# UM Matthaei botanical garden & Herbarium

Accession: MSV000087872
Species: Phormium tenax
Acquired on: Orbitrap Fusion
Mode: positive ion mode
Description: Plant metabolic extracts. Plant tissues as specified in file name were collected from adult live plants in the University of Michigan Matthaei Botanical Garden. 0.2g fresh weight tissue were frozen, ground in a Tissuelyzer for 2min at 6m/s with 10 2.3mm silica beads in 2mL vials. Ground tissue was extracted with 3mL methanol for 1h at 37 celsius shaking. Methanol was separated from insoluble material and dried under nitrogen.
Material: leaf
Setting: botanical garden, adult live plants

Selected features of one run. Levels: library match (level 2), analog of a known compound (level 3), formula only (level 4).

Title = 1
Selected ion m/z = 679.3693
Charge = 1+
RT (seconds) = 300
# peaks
111.0808 ... 100 (C7H11O+)
123.0808 ... 18 (C8H11O+)
129.0912 ... 27 (C7H13O2+)
139.0755 ... 38 (C8H11O2+)
165.0910 ... 18 (C10H13O2+)
189.1273 ... 38 (C13H17O+)
341.2108 ... 19 (C22H29O3+)
369.2055 ... 22 (C23H29O4+)
387.2166 ... 18 (C23H31O5+)
439.2832 ... 25 (C28H39O4+)
463.2839 ... 35
481.2950 ... 84 (C30H41O5+)
499.3055 ... 27 (C30H43O6+)
661.3576 ... 26 (C36H53O11+)
Call: Tentative: arvenin III (C36H54O12, [M+H]+), CC(C)(O)C=CC(=O)C(C)(O)C1C(O)CC2(C)C3CC=C4C(CC(OC5OC(CO)C(O)C(O)C5O)C(=O)C4(C)C)C3(C)C(=O)CC12C, or a close isomer. (Lipids and lipid-like molecules > Steroids and steroid derivatives)

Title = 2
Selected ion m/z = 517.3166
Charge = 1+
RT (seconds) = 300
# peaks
111.0808 ... 84 (C7H11O+)
123.0807 ... 22 (C8H11O+)
129.0912 ... 52 (C7H13O2+)
137.0959 ... 18 (C9H13O+)
139.0754 ... 46 (C8H11O2+)
165.0910 ... 31 (C10H13O2+)
189.1274 ... 30 (C13H17O+)
315.1965 ... 22 (C20H27O3+)
323.2008 ... 19 (C22H27O2+)
341.2107 ... 24 (C22H29O3+)
369.2059 ... 46 (C23H29O4+)
387.2165 ... 59 (C23H31O5+)
481.2950 ... 80 (C30H41O5+)
499.3058 ... 100 (C30H43O6+)
Call: Composition C30H45O7+; not identified further. Likely class: Steroids and steroid derivatives. Estimated probability 1.00.

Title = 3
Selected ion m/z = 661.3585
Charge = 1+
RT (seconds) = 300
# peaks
85.0290 ... 14 (C4H5O2+)
111.0807 ... 100 (C7H11O+)
123.0806 ... 20 (C8H11O+)
139.0754 ... 41 (C8H11O2+)
165.0911 ... 22 (C10H13O2+)
187.1123 ... 12 (C13H15O+)
189.1274 ... 29 (C13H17O+)
323.2002 ... 14 (C22H27O2+)
369.2053 ... 20 (C23H29O4+)
387.2164 ... 17 (C23H31O5+)
421.2737 ... 12 (C28H37O3+)
439.2834 ... 15 (C28H39O4+)
463.2853 ... 19 (C30H39O4+)
481.2949 ... 38 (C30H41O5+)
Call: Composition C36H53O11+; not identified further. Likely class: Steroids and steroid derivatives. Estimated probability 1.00.

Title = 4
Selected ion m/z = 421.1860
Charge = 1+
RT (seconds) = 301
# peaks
69.0342 ... 3
107.0859 ... 12 (C8H11+)
109.0289 ... 4
121.1014 ... 5 (C9H13+)
127.0392 ... 14 (C6H7O3+)
133.1013 ... 100 (C10H13+)
135.0806 ... 7 (C9H11O+)
137.0962 ... 55 (C9H13O+)
149.1326 ... 10 (C11H17+)
163.1482 ... 3
173.1326 ... 7 (C13H17+)
191.1431 ... 72 (C13H19O+)
213.0397 ... 5 (C9H9O6+)
231.0495 ... 3
Call: Composition C22H29O8+; not identified further. Estimated probability 0.93.

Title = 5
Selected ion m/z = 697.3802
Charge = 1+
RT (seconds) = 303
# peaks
111.0809 ... 21 (C7H11O+)
123.0810 ... 3
139.0750 ... 10 (C8H11O2+)
165.0915 ... 4
183.1169 ... 3
297.1846 ... 4
323.2005 ... 4 (C22H27O2+)
327.1952 ... 4
341.2111 ... 6 (C22H29O3+)
369.2064 ... 14 (C23H29O4+)
387.2163 ... 27 (C23H31O5+)
405.2297 ... 4
481.2948 ... 30
499.3057 ... 100 (C30H43O6+)
Call: Ion C36H57O13+, likely [M+H]+ of C36H56O13; structure open. Likely class: Steroids and steroid derivatives. Estimated probability 0.95.

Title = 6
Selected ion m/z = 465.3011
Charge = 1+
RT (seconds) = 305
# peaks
95.0496 ... 12 (C6H7O+)
107.0859 ... 18 (C8H11+)
123.0806 ... 35 (C8H11O+)
147.1170 ... 26 (C11H15+)
149.0964 ... 12 (C10H13O+)
171.1169 ... 12 (C13H15+)
189.1273 ... 36 (C13H17O+)
199.1483 ... 14 (C15H19+)
241.1585 ... 12 (C17H21O+)
263.1801 ... 12 (C20H23+)
405.2790 ... 41 (C28H37O2+)
423.2897 ... 37 (C28H39O3+)
447.2895 ... 35 (C30H39O3+)
465.3004 ... 100 (C30H41O4+ precursor)
Call: Composition C30H41O4+; not identified further. May be an in-source fragment. Estimated probability 1.00.

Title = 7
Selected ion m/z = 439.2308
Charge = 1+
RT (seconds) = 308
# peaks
95.0861 ... 3 (C7H11+)
107.0860 ... 3 (C8H11+)
109.1016 ... 2 (C8H13+)
119.0855 ... 2 (C9H11+)
121.1014 ... 3 (C9H13+)
131.0854 ... 2 (C10H11+)
133.1012 ... 17 (C10H13+)
137.0966 ... 6 (C9H13O+)
147.1168 ... 2 (C11H15+)
159.1164 ... 2 (C12H15+)
173.1325 ... 4 (C13H17+)
191.1428 ... 12 (C13H19O+)
421.3456 ... 2
439.2303 ... 100 (C21H36NaO8+ precursor)
Call: Ion C21H36NaO8+, likely [M+Na]+ of C21H36O8; structure open. Estimated probability 0.90.

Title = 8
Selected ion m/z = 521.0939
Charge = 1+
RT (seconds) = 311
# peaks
85.0290 ... 60 (C4H5O2+)
97.0291 ... 20 (C5H5O2+)
113.0236 ... 13 (C5H5O3+)
127.0390 ... 18 (C6H7O3+)
131.0340 ... 14 (C5H7O4+)
133.1007 ... 7 (C10H13+)
137.0595 ... 13 (C8H9O2+)
141.0180 ... 20 (C6H5O4+)
151.0390 ... 16 (C8H7O3+)
159.0289 ... 89 (C6H7O5+)
201.0393 ... 57 (C8H9O6+)
219.0499 ... 12 (C8H11O7+)
273.0759 ... 8 (C15H13O5+)
303.0500 ... 100 (C15H11O7+)
Call: Composition C23H21O14+; not identified further. Likely class: Flavonoids. Estimated probability 1.00.

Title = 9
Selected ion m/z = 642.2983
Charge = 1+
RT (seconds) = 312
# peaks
69.0343 ... 17 (C4H5O+)
85.0289 ... 22 (C4H5O2+)
87.0446 ... 27 (C4H7O2+)
97.0288 ... 38 (C5H5O2+)
115.0393 ... 98 (C5H7O3+)
123.1176 ... 10 (C9H15+)
127.0392 ... 13 (C6H7O3+)
133.0497 ... 100 (C5H9O4+)
145.0494 ... 21 (C6H9O4+)
151.1118 ... 15 (C10H15O+)
163.0606 ... 5 (C6H11O5+)
241.0717 ... 4
259.0820 ... 6 (C11H15O7+)
295.1037 ... 5
Call: Ion C27H48NO16+, likely [M+NH4]+ of C27H44O16; structure open. Estimated probability 0.98.

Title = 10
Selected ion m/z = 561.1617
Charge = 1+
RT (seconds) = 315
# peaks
119.0493 ... 2
147.0442 ... 3
163.0389 ... 11 (C9H7O3+)
175.0390 ... 26 (C10H7O3+)
207.0652 ... 100 (C11H11O4+)
Call: Composition C27H29O13+; not identified further. Likely class: Organooxygen compounds. Estimated probability 1.00.

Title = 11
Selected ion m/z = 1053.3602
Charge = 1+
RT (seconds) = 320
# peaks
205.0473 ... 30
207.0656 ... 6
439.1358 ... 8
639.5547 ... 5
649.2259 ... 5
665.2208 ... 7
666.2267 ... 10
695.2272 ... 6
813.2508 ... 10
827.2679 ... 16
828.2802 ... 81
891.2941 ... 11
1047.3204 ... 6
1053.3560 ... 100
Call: Not annotated.

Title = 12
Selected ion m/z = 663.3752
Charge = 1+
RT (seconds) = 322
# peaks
85.0289 ... 14 (C4H5O2+)
111.0807 ... 100 (C7H11O+)
123.0806 ... 21 (C8H11O+)
137.0956 ... 10 (C9H13O+)
139.0756 ... 39 (C8H11O2+)
165.0908 ... 21 (C10H13O2+)
307.2066 ... 10 (C22H27O+)
325.2166 ... 19 (C22H29O2+)
333.2042 ... 10
353.2119 ... 16 (C23H29O3+)
371.2202 ... 28
389.2326 ... 12 (C23H33O5+)
465.3000 ... 22 (C30H41O4+)
483.3094 ... 25 (C30H43O5+)
Call: Composition C36H55O11+; not identified further. Likely class: Steroids and steroid derivatives. Estimated probability 1.00.

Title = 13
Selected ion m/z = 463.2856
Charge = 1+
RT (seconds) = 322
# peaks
95.0496 ... 26 (C6H7O+)
133.1013 ... 11 (C10H13+)
159.1168 ... 20 (C12H15+)
161.0961 ... 38 (C11H13O+)
189.1274 ... 11 (C13H17O+)
229.1591 ... 11 (C16H21O+)
231.1012 ... 22 (C14H15O3+)
287.0545 ... 14
301.0706 ... 12
403.2635 ... 11 (C28H35O2+)
419.2588 ... 13 (C28H35O3+)
421.2734 ... 12 (C28H37O3+)
445.2716 ... 22
463.2845 ... 100 (C30H39O4+ precursor)
Call: Composition C30H39O4+; not identified further. Estimated probability 0.90.

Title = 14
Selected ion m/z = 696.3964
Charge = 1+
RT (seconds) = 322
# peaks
95.0496 ... 10
111.0808 ... 39 (C7H11O+)
113.0600 ... 22 (C6H9O2+)
139.0754 ... 32 (C8H11O2+)
165.0912 ... 17 (C10H13O2+)
189.1273 ... 14
241.1585 ... 12 (C17H21O+)
325.2167 ... 9 (C22H29O2+)
369.2058 ... 15 (C23H29O4+)
387.2162 ... 20 (C23H31O5+)
421.2720 ... 9
463.2843 ... 31
481.2950 ... 100
499.3053 ... 84 (C30H43O6+)
Call: [M+NH4]+ of C36H54O12. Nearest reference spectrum arvenin III, CC(C)(O)C=CC(=O)C(C)(O)C1C(O)CC2(C)C3CC=C4C(CC(OC5OC(CO)C(O)C(O)C5O)C(=O)C4(C)C)C3(C)C(=O)CC12C; the fit is partial, so an isomer is as likely.

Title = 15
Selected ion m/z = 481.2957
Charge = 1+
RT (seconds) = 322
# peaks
67.0550 ... 6 (C5H7+)
95.0496 ... 29 (C6H7O+)
97.0652 ... 10 (C6H9O+)
111.0807 ... 7 (C7H11O+)
123.0807 ... 16 (C8H11O+)
139.0753 ... 14 (C8H11O2+)
147.1169 ... 8 (C11H15+)
165.0912 ... 10 (C10H13O2+)
189.1273 ... 14 (C13H17O+)
289.0534 ... 9
421.2730 ... 8 (C28H37O3+)
463.1937 ... 16
463.2840 ... 17 (C30H39O4+)
481.2949 ... 100 (C30H41O5+ precursor)
Call: Composition C30H41O5+; not identified further. Likely class: Steroids and steroid derivatives. Estimated probability 1.00.

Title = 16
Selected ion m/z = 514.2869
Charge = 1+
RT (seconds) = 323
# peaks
57.0342 ... 4 (C3H5O+)
71.0498 ... 47 (C4H7O+)
75.0447 ... 6 (C3H7O2+)
83.0497 ... 10 (C5H7O+)
85.0290 ... 100 (C4H5O2+)
97.0290 ... 7 (C5H5O2+)
111.0442 ... 10 (C6H7O2+)
127.0392 ... 10 (C6H7O3+)
129.0548 ... 73 (C6H9O3+)
143.1432 ... 19 (C9H19O+)
145.0495 ... 16 (C6H9O4+)
147.0653 ... 26 (C6H11O4+)
163.0603 ... 4 (C6H11O5+)
164.0916 ... 3
Call: Ion C22H44NO12+, likely [M+NH4]+ of C22H40O12; structure open. Estimated probability 0.98.

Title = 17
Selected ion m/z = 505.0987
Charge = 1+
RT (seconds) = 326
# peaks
61.0291 ... 3
85.0289 ... 64 (C4H5O2+)
97.0288 ... 19 (C5H5O2+)
113.0235 ... 15 (C5H5O3+)
127.0390 ... 17 (C6H7O3+)
131.0338 ... 19 (C5H7O4+)
141.0181 ... 20 (C6H5O4+)
155.0341 ... 4 (C7H7O4+)
157.0495 ... 6 (C7H9O4+)
159.0288 ... 100 (C6H7O5+)
183.0289 ... 5 (C8H7O5+)
201.0392 ... 56 (C8H9O6+)
219.0497 ... 12 (C8H11O7+)
287.0548 ... 91 (C15H11O6+)
Call: Composition C23H21O13+; not identified further. Likely class: Flavonoids. Estimated probability 1.00.

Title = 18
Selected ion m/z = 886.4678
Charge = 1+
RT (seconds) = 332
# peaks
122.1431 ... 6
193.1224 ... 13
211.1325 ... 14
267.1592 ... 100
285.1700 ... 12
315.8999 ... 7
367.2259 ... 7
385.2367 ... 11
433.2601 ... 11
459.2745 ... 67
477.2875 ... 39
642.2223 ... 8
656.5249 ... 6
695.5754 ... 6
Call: Unassigned.

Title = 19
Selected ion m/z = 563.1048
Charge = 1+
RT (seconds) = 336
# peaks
61.0292 ... 40 (C2H5O2+)
85.0289 ... 8 (C4H5O2+)
121.0495 ... 3
127.0397 ... 3
133.1011 ... 2
141.0185 ... 27 (C6H5O4+)
183.0289 ... 18 (C8H7O5+)
193.0857 ... 3
201.0382 ... 4
243.0496 ... 3
303.0500 ... 100 (C15H11O7+)
315.0860 ... 6 (C17H15O6+)
519.2556 ... 8
553.3730 ... 2
Call: Ion C25H23O15+, likely [M+H]+ of C25H22O15; structure open. Likely class: Flavonoids. Estimated probability 0.92.
Structure candidates for C25H22O15 [M+H]+, most likely first: CC(=O)OC1C(C(=O)O)OC(Oc2c(-c3ccc(O)c(O)c3)oc3cc(O)cc(O)c3c2=O)C(O)C1OC(C)=O (in silico) 0.11 | none of these 0.89

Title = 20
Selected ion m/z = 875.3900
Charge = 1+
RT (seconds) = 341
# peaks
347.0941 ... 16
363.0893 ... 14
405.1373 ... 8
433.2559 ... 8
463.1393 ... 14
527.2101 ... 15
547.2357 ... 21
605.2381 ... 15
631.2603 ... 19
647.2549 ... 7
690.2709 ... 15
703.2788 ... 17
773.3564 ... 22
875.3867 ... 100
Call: Unassigned.

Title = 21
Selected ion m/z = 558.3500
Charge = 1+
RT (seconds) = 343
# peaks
54.0536 ... 2
89.0606 ... 13 (C4H9O2+)
133.0865 ... 10 (C6H13O3+)
150.0905 ... 3
177.0547 ... 4 (C10H9O3+)
215.1278 ... 100 (C11H19O4+)
259.1537 ... 21 (C13H23O5+)
303.1801 ... 19 (C15H27O6+)
338.0104 ... 5
347.2068 ... 6
378.1984 ... 3
391.2342 ... 5
408.8095 ... 3
523.3121 ... 9 (C25H47O11+)
Call: Ion C25H52NO12+, likely [M+NH4]+ of C25H48O12; structure open. Estimated probability 0.97.
Structure candidates for C25H48O12 [M+NH4]+, most likely first: O=C(O)CCCCCCCC(=O)OCCOCCOCCOCCOCCOCCOCCOCCO (in silico) 0.13 | O=C(CCCCCCCC(=O)OCCOCCOCCOCCO)OCCOCCOCCOCCO (in silico) 0.09 | none of these 0.78

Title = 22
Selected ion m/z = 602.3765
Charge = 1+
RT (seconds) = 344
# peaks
89.0604 ... 19 (C4H9O2+)
133.0861 ... 15 (C6H13O3+)
162.1063 ... 2
177.1117 ... 4
215.1280 ... 100 (C11H19O4+)
259.1538 ... 19 (C13H23O5+)
303.1805 ... 22 (C15H27O6+)
338.0250 ... 3
347.2061 ... 7
391.2289 ... 3
435.2621 ... 3
567.3362 ... 6 (C27H51O12+)
Call: Ion C27H56NO13+, likely [M+NH4]+ of C27H52O13; structure open. Estimated probability 0.97.
Structure candidates for C27H52O13 [M+NH4]+, most likely first: O=C(O)CCCCCCCC(=O)OCCOCCOCCOCCOCCOCCOCCOCCOCCO (in silico) 0.15 | O=C(CCCCCCCC(=O)OCCOCCOCCOCCOCCO)OCCOCCOCCOCCO (in silico) 0.07 | none of these 0.78

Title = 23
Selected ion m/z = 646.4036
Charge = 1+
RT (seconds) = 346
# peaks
89.0603 ... 26 (C4H9O2+)
125.0966 ... 2
133.0860 ... 22 (C6H13O3+)
172.1921 ... 2
177.1120 ... 4 (C8H17O4+)
215.1279 ... 100 (C11H19O4+)
241.1436 ... 3
259.1541 ... 23 (C13H23O5+)
303.1805 ... 22 (C15H27O6+)
347.2071 ... 9 (C17H31O7+)
391.2318 ... 3
479.2840 ... 4
535.0122 ... 2
611.3634 ... 3
Call: Ion C29H60NO14+, likely [M+NH4]+ of C29H56O14; structure open. Estimated probability 0.98.
Structure candidates for C29H56O14 [M+NH4]+, most likely first: O=C(O)CCCCCCCC(=O)OCCOCCOCCOCCOCCOCCOCCOCCOCCOCCO (in silico) 0.16 | none of these 0.84

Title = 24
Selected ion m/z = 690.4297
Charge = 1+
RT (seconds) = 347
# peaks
89.0603 ... 27 (C4H9O2+)
125.0966 ... 3
133.0861 ... 21 (C6H13O3+)
167.1635 ... 3
168.8385 ... 2
177.1115 ... 5 (C8H17O4+)
215.1279 ... 100 (C11H19O4+)
259.1534 ... 25 (C13H23O5+)
303.1806 ... 21 (C15H27O6+)
347.2067 ... 6 (C17H31O7+)
418.2528 ... 3
544.1662 ... 3
547.4223 ... 3
655.3869 ... 4
Call: Ion C31H64NO15+, likely [M+NH4]+ of C31H60O15; structure open. Estimated probability 0.98.
Structure candidates for C31H60O15 [M+NH4]+, most likely first: O=C(O)CCCCCCCC(=O)OCCOCCOCCOCCOCCOCCOCCOCCOCCOCCOCCO (in silico) 0.20 | none of these 0.80

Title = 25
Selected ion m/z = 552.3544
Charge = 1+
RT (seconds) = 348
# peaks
66.9761 ... 5
91.0181 ... 5
111.0807 ... 13 (C7H11O+)
139.0751 ... 6 (C8H11O2+)
184.0731 ... 6
387.2167 ... 19
481.2943 ... 17 (C30H41O5+)
499.3044 ... 100 (C30H43O6+)
Call: Ion C30H50NO8+, likely [M+NH4]+ of C30H46O8; structure open. Likely class: Steroids and steroid derivatives. Estimated probability 0.98.
Structure candidates for C30H46O8 [M+NH4]+, most likely first: Cucurbitacin H, CC1(C)C(=O)C(O)CC2C1=CCC1C2(C)C(=O)CC2(C)C(C(C)(O)C(=O)CC(O)C(C)(C)O)C(O)CC12C 0.14 | none of these 0.86

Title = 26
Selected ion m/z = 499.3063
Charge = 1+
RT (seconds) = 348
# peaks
111.0808 ... 100 (C7H11O+)
123.0807 ... 24 (C8H11O+)
139.0754 ... 52 (C8H11O2+)
165.0912 ... 29 (C10H13O2+)
183.1162 ... 18 (C14H15+)
187.1121 ... 17 (C13H15O+)
283.1691 ... 19 (C19H23O2+)
315.1953 ... 17 (C20H27O3+)
323.2015 ... 24 (C22H27O2+)
341.2111 ... 22 (C22H29O3+)
369.2066 ... 48 (C23H29O4+)
387.2168 ... 46 (C23H31O5+)
481.2954 ... 49 (C30H41O5+)
499.3082 ... 43 (C30H43O6+ precursor)
Call: Composition C30H43O6+; not identified further. Estimated probability 1.00. Possibly an in-source product of 25.

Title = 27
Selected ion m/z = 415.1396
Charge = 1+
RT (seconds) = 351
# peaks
89.9121 ... 4
107.0495 ... 17 (C7H7O+)
167.0704 ... 100 (C9H11O3+)
173.0602 ... 7 (C11H9O2+)
181.0494 ... 52 (C9H9O4+)
195.0648 ... 25 (C10H11O4+)
201.0547 ... 24 (C12H9O3+)
205.0860 ... 8 (C12H13O3+)
233.0812 ... 37 (C13H13O4+)
313.7698 ... 4
337.9749 ... 5
338.0096 ... 8
387.1434 ... 39 (C21H23O7+)
415.1396 ... 13 (C22H23O8+ precursor)
Call: Composition C22H23O8+; not identified further. Estimated probability 0.99.
Structure candidates, most likely first: COc1cc(C=C(C=O)C(C=O)=Cc2cc(OC)c(O)c(OC)c2)cc(OC)c1O as [M+H]+ 0.19 | C=C(C(=O)c1cc(OC)c(O)c(OC)c1)C(CO)C(=O)c1cc(OC)c(O)c(OC)c1 as [M+H-H2O]+ 0.07 | COc1cc(C2OC(=O)C3C(c4cc(OC)c(O)c(OC)c4)OCC23)cc(OC)c1O as [M+H-H2O]+ (in silico) 0.04 | none of these 0.70

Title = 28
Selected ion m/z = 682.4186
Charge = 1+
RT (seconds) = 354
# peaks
107.0861 ... 12 (C8H11+)
125.0969 ... 21 (C8H13O+)
147.1175 ... 22 (C11H15+)
171.1178 ... 12 (C13H15+)
189.1273 ... 100 (C13H17O+)
191.1438 ... 13 (C13H19O+)
215.1439 ... 15 (C15H19O+)
217.1599 ... 17
341.2135 ... 14 (C25H27N+•)
399.2545 ... 12 (C25H35O4+)
431.2969 ... 13
449.3036 ... 38
467.3148 ... 94
485.3255 ... 97 (C30H45O5+)
Call: Ion C36H60NO11+, likely [M+NH4]+ of C36H56O11; structure open. Likely class: Steroids and steroid derivatives. Estimated probability 0.96.

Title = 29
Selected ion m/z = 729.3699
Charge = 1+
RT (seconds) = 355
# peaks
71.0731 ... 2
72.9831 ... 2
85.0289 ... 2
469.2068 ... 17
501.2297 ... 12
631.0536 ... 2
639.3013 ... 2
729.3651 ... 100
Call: Not annotated.

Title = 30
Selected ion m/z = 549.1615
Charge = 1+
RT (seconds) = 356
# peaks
69.0342 ... 4
85.0290 ... 12 (C4H5O2+)
97.0286 ... 3
99.0446 ... 3
105.0187 ... 5 (C3H5O4+)
109.0287 ... 9 (C6H5O2+)
127.0390 ... 18 (C6H7O3+)
127.0471 ... 3
138.1513 ... 3
147.0443 ... 4 (C9H7O2+)
159.0286 ... 5 (C6H7O5+)
165.0549 ... 31 (C9H9O3+)
181.0495 ... 81 (C9H9O4+)
301.1072 ... 100 (C17H17O5+)
Call: Ion C26H29O13+, likely [M+H]+ of C26H28O13; structure open. Likely class: Flavonoids. Estimated probability 0.98.

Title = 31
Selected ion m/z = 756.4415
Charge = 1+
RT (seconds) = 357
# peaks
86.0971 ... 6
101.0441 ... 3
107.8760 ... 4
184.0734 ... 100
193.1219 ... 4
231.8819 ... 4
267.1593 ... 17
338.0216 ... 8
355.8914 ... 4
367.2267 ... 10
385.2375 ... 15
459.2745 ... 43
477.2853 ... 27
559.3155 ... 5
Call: Not annotated.

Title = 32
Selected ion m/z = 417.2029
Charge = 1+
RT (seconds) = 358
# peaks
148.0390 ... 4 (C8H6NO2+)
166.0863 ... 14 (C9H12NO2+)
167.0701 ... 38 (C9H11O3+)
173.0600 ... 6 (C11H9O2+)
181.0495 ... 13 (C9H9O4+)
190.0495 ... 34 (C10H8NO3+)
191.0701 ... 4
233.0813 ... 6 (C13H13O4+)
246.1122 ... 100 (C14H16NO3+)
301.1182 ... 17 (C16H17N2O4+)
337.9717 ... 3
338.0061 ... 5
387.1438 ... 9
399.1903 ... 23 (C22H27N2O5+)
Call: Ion C22H29N2O6+, likely [M+H]+ of C22H28N2O6; structure open. Estimated probability 0.74.

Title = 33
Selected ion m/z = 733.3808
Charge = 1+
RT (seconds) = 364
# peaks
85.0289 ... 24 (C4H5O2+)
107.0856 ... 12 (C8H11+)
109.0287 ... 15 (C6H5O2+)
125.0958 ... 12 (C8H13O+)
127.0389 ... 29 (C6H7O3+)
127.1119 ... 25 (C8H15O+)
135.0808 ... 15 (C9H11O+)
147.1166 ... 14 (C11H15+)
189.1275 ... 27 (C13H17O+)
323.2011 ... 13 (C22H27O2+)
341.2133 ... 12
449.3065 ... 42 (C30H41O3+)
467.3161 ... 100 (C30H43O4+)
485.3270 ... 86 (C30H45O5+)
Call: Ion C39H57O13+, likely [M+H]+ of C39H56O13; structure open. Estimated probability 0.98.
